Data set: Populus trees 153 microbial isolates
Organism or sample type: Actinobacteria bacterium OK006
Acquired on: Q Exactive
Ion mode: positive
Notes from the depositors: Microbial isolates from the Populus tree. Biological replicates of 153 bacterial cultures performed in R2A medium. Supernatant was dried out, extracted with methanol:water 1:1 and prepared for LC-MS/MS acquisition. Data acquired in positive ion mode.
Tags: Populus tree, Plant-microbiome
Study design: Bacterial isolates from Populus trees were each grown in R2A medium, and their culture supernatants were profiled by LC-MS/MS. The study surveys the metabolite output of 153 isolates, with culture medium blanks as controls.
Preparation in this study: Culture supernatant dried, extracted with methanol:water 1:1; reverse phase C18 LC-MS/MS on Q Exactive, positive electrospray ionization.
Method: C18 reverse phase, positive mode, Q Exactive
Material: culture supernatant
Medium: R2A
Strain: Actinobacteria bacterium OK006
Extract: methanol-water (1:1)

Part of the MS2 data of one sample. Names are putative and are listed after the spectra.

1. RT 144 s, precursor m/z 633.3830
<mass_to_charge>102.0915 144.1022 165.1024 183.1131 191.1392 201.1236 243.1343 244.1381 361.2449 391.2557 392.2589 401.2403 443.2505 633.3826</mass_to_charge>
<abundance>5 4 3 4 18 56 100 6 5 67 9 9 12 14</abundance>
<ann>"C5H12NO+" "" "" "C9H15N2O2+" "C8H19N2O3+" "C9H17N2O3+" "C11H19N2O4+" "" "C16H33N4O5+" "C17H35N4O6+" "" "C18H33N4O6+" "C20H35N4O7+" "C28H53N6O10+ precursor"</ann>
2. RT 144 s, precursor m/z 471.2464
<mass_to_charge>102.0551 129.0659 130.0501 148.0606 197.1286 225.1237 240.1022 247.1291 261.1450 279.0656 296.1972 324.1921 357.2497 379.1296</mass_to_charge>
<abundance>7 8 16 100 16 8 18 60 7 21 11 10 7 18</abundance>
<ann>"C4H8NO2+" "C5H9N2O2+" "C5H8NO3+" "C5H10NO4+" "C10H17N2O2+" "C11H17N2O3+" "C15H14NO2+" "C10H19N2O5+" "C11H21N2O5+" "" "C15H26N3O3+" "C16H26N3O4+" "C17H33N4O4+" ""</ann>
3. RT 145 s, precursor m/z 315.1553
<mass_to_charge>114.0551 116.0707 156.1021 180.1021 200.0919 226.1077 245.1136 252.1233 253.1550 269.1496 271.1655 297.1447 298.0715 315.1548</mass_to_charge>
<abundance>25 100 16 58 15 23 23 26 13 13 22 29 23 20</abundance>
<ann>"C5H8NO2+" "C5H10NO2+" "C8H14NO2+" "C10H14NO2+" "C9H14NO4+" "C11H16NO4+ (C3H7NO2 lost)" "C10H17N2O5+ (C4H6O lost)" "C13H18NO4+ (CH5NO2 lost)" "C13H21N2O3+ (CH2O3 lost)" "C13H21N2O4+ (CH2O2 lost)" "C13H23N2O4+ (CO2 lost)" "C14H21N2O5+ (H2O lost)" "" "C14H23N2O6+ precursor"</ann>
4. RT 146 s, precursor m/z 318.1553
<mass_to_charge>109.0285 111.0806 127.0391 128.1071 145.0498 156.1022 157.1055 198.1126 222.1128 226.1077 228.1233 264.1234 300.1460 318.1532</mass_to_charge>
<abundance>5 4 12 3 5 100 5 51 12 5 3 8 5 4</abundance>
<ann>"C6H5O2+" "C7H11O+" "C6H7O3+" "" "C6H9O4+" "C8H14NO2+" "" "C10H16NO3+" "C12H16NO3+ (C2H8O4 lost)" "C11H16NO4+ (C3H8O3 lost)" "" "C14H18NO4+ (3 H2O lost)" "" "C14H24NO7+ precursor"</ann>
5. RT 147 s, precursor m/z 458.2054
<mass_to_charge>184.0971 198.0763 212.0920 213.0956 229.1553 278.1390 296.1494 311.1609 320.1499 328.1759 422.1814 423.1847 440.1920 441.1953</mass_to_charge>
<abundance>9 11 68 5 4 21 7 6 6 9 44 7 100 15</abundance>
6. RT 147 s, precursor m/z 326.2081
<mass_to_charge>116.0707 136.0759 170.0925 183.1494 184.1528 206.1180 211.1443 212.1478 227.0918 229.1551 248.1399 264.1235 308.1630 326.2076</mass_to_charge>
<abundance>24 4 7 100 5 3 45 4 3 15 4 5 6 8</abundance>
<ann>"C5H10NO2+" "" "C7H12N3O2+" "C10H19N2O+" "" "" "C11H19N2O2+" "" "" "C11H21N2O3+ (C5H7NO lost)" "" "" "" "C16H28N3O4+ precursor"</ann>
7. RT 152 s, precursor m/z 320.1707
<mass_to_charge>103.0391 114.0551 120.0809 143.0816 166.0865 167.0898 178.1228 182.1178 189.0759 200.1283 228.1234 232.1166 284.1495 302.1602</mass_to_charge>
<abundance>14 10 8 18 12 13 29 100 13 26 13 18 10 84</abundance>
<ann>"C4H7O3+" "C5H8NO2+" "C8H10N+" "" "C9H12NO2+" "" "C11H16NO+" "C10H16NO2+" "C8H13O5+" "C10H18NO3+" "C11H18NO4+ (C3H8O3 lost)" "" "C14H22NO5+ (2 H2O lost)" "C14H24NO6+ (H2O lost)"</ann>
8. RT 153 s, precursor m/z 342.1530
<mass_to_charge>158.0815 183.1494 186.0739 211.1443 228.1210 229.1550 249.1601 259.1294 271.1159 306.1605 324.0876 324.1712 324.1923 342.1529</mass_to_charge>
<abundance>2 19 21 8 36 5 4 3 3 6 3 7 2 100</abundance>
<ann>"C7H12NO3+" "" "C6H13NNaO4+" "" "C9H19NNaO4+" "" "" "" "C11H20NaO6+ (C3H5NO lost)" "" "" "" "" "C14H25NNaO7+ precursor"</ann>

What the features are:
1 (633.3830): Likely formula C28H52N6O10 ([M+H]+, ion C28H53N6O10+).
Chance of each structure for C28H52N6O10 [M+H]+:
CC(=O)N(O)CCCCCNC(=O)CCC(=O)N(O)CCCCCNC(=O)CCC(=O)N(O)CCCCCNC(=O)C(C)O (in silico) (0.20)
not listed (0.80)
2 (471.2464): Likely formula C21H34N4O8 ([M+H]+, ion C21H35N4O8+). Class: Polypeptides.
3 (315.1553): Composition C14H23N2O6+; not identified further. Class: Carboxylic acids and derivatives.
4 (318.1553): Tentative composition C14H24NO7+.
5 (458.2054): No annotation.
6 (326.2081): Likely formula C16H27N3O4 ([M+H]+, ion C16H28N3O4+).
Chance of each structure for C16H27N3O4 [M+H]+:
Pro-Ile-Pro, CCC(C)C(NC(=O)C1CCCN1)C(=O)N1CCCC1C(=O)O (0.47)
Pro-Leu-Pro, CC(C)CC(NC(=O)C1CCCN1)C(=O)N1CCCC1C(=O)O (0.14)
not listed (0.39)
7 (320.1707): Likely formula C14H25NO7 ([M+H]+, ion C14H26NO7+). Class: Carboxylic acids and derivatives.
8 (342.1530): Likely formula C14H25NO7 ([M+Na]+, ion C14H25NNaO7+). Class: Carboxylic acids and derivatives. Another ion of the same compound would help confirm this.
